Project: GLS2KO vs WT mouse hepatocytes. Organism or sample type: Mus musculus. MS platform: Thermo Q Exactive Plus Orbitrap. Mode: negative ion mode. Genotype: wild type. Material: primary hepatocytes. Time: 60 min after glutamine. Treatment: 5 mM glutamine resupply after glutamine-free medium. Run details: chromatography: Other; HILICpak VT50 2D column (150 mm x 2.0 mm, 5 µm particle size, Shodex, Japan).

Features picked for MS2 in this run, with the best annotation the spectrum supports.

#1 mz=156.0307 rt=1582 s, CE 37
strong (>30%): 84.0093 [C3H2NO2- (loss of C3H4O2)] 112.0408 [C5H6NO2- (loss of CO2)] 156.0300 [precursor]
Assignment: Ion C6H6NO4-, likely [M-H]- of C6H7NO4; structure open.

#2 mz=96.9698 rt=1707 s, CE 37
strong (>30%): 78.9592 [O3P- (loss of H2O)]
medium (5-30%): 96.9698 [precursor]
weak (<5%): 52.9687
Assignment: The ion is H2O4P-. May be an in-source fragment.

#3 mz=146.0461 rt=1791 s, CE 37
strong (>30%): 102.0562 [C4H8NO2- (loss of CO2)] 110.0438 128.0359 [C5H6NO3- (loss of H2O)] 146.0469 [precursor]
Assignment: Best structure, with high confidence: glutamic acid, NC(CCC(=O)O)C(=O)O (C5H9NO4, [M-H]-). Likely class: Carboxylic acids and derivatives.
Structure candidates for C5H9NO4 [M-H]-, most likely first: glutamic acid, NC(CCC(=O)O)C(=O)O, p=93%; none of these, p=7%

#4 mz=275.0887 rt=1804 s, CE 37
strong (>30%): 128.0359 [C5H6NO3-] 146.0465 [C5H8NO4-]
medium (5-30%): 126.9056 196.9775 275.0897 [precursor]
Assignment: The ion is C10H15N2O7-. Likely class: Carboxylic acids and derivatives.

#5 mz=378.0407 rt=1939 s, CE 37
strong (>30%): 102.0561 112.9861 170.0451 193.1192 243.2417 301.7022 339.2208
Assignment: Not annotated.

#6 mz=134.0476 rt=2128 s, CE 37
strong (>30%): 107.0366 [C4H3N4- (loss of HCN)] 134.0476 [precursor]
medium (5-30%): 92.0256 [C4H2N3- (loss of CH2N2)]
weak (<5%): 54.9917 65.0144 [C3HN2- (loss of C2H3N3)] 70.0915 120.0158
Assignment: Best structure, with high confidence: Adenine, Nc1nc[nH]c2ncnc1-2 (C5H5N5, [M-H]-).
Structure candidates for C5H5N5 [M-H]-, most likely first: Adenine, Nc1nc[nH]c2ncnc1-2, p=93%; none of these, p=7%

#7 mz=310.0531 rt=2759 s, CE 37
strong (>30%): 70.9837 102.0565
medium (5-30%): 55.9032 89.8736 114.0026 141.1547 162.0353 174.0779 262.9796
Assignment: No annotation.

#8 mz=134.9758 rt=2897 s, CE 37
strong (>30%): 76.9704 [CHO2S- (loss of C2H2O2)] 134.9760 [precursor]
medium (5-30%): 71.9488 94.9808 97.9359
Assignment: The ion is C3H3O4S-.

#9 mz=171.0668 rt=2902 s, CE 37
strong (>30%): 127.0770 [C7H11O2- (loss of CO2)]
medium (5-30%): 96.9604 171.0669 [precursor]
weak (<5%): 72.0750 72.0783 126.8805 143.0883
Assignment: Ion C8H11O4-, likely [M-H]- of C8H12O4; structure open.
Structure candidates for C8H12O4 [M-H]-, most likely first: 1,4-Cyclohexanedicarboxylic acid, O=C(O)C1CCC(C(=O)O)CC1, p=10%; 2-propan-2-ylpent-2-enedioic acid, CC(C)C(=CCC(=O)O)C(=O)O, p=3%; 1-methylcyclopentane-1,2-dicarboxylic acid, CC1(C(=O)O)CCCC1C(=O)O, p=3%; none of these, p=84%

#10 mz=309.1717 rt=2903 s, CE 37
strong (>30%): 309.1718 [precursor]
medium (5-30%): 63.0679 99.0090 [C4H3O3-] 151.0762 [C9H11O2-] 166.0444 167.1086 [C10H15O2-] 179.1086 [C11H15O2-] 189.1287 [C13H17O-] 209.1552 [C13H21O2-] 219.1768 [C15H23O- (loss of C2H2O4)] 221.1912 [C15H25O- (loss of C2O4)] 223.0964 265.1804 [C16H25O3- (loss of CO2)] 277.1814
Assignment: Ion formula probably C17H25O5-.

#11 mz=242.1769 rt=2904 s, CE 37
strong (>30%): 102.0563 [C4H8NO2-] 242.1770 [precursor]
medium (5-30%): 170.0442 174.0778 181.1602 [C12H21O- (loss of CH3NO2)] 225.1503 [C13H21O3- (loss of NH3)]
weak (<5%): 55.0446 61.9052 75.0090 [C2H3O3-] 75.0142 130.0874 [C6H12NO2-] 198.1868 [C12H24NO- (loss of CO2)]
Assignment: Ion C13H24NO3-, likely [M-H]- of C13H25NO3; structure open.
Structure candidates for C13H25NO3 [M-H]-, most likely first: 2-amino-4-oxotridecanoic acid, CCCCCCCCCC(=O)CC(N)C(=O)O, p=9%; C9:0 GABA, CCCCCCCCC(=O)NCCCC(=O)O (in silico), p=5%; none of these, p=86%

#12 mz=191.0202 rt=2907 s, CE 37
strong (>30%): 87.0092 [C3H3O3-] 111.0091 [C5H3O3- (loss of CH4O4)]
medium (5-30%): 85.0297 [C4H5O2-] 129.0196 [C5H5O4- (loss of CH2O3)] 191.0206 [precursor]
weak (<5%): 50.0104 57.0345 [C3H5O-] 147.0957 150.0222 157.9285
Assignment: Citric acid, C6H8O7, [M-H]-, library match (level 2). SMILES O=C(O)CC(O)(CC(=O)O)C(=O)O
